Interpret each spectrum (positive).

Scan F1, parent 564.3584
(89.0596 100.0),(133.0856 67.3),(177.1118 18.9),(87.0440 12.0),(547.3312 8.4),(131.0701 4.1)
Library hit: dodecaethylene glycol; C24H50O13; [M+NH4]+; OCCOCCOCCOCCOCCOCCOCCOCCOCCOCCOCCOCCO. Regioisomers cannot be ruled out by MS2. RT 4.3 min.
Assigned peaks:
  547.3312: C24H51O13+
  177.1118: C8H17O4+ (*CCOCCOCCOCCO)
  133.0856: C6H13O3+ (*CCOCCOCCO)
  131.0701: C6H11O3+
  89.0596: C4H9O2+ (*CCOCCO)
  87.0440: C4H7O2+

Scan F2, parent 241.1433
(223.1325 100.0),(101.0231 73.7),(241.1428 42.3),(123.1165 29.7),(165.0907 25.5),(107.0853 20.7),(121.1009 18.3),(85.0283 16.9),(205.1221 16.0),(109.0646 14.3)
Ion C13H21O4+, likely [M+H]+ of C13H20O4; structure open. Estimated probability 0.95. RT 4.3 min.
Assigned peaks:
  241.1428: C13H21O4+ (precursor)
  223.1325: C13H19O3+
  205.1221: C13H17O2+
  165.0907: C10H13O2+
  123.1165: C9H15+
  121.1009: C9H13+
  109.0646: C7H9O+
  107.0853: C8H11+
  101.0231: C4H5O3+
  85.0283: C4H5O2+

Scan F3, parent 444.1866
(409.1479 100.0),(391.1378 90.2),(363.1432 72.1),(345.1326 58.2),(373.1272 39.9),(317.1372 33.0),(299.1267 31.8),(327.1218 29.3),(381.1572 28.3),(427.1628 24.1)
Ion C20H30NO10+, likely [M+NH4]+ of C20H26O10; structure open. Estimated probability 0.98. RT 4.3 min.
Assigned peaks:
  409.1479: C20H25O9+
  391.1378: C20H23O8+
  373.1272: C20H21O7+
  363.1432: C19H23O7+
  345.1326: C19H21O6+
  327.1218: C19H19O5+
  317.1372: C18H21O5+
  299.1267: C18H19O4+

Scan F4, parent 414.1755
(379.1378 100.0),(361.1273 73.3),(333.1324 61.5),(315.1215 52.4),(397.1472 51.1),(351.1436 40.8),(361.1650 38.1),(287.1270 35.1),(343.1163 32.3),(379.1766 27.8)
Ion C19H28NO9+, likely [M+NH4]+ of C19H24O9; structure open. Estimated probability 0.97. RT 4.3 min.
Assigned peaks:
  379.1378: C19H23O8+
  361.1273: C19H21O7+
  351.1436: C18H23O7+
  343.1163: C19H19O6+
  333.1324: C18H21O6+
  315.1215: C18H19O5+
  287.1270: C17H19O4+

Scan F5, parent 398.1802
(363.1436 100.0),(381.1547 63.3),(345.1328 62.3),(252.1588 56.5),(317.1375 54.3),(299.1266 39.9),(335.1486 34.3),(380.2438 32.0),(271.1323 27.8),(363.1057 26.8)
The ion is C19H28NO8+. Estimated probability 1.00. RT 4.3 min.
Assigned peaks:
  381.1547: C19H25O8+
  363.1436: C19H23O7+
  345.1328: C19H21O6+
  335.1486: C18H23O6+
  317.1375: C18H21O5+
  299.1266: C18H19O4+
  271.1323: C17H19O3+
  252.1588: C14H22NO3+
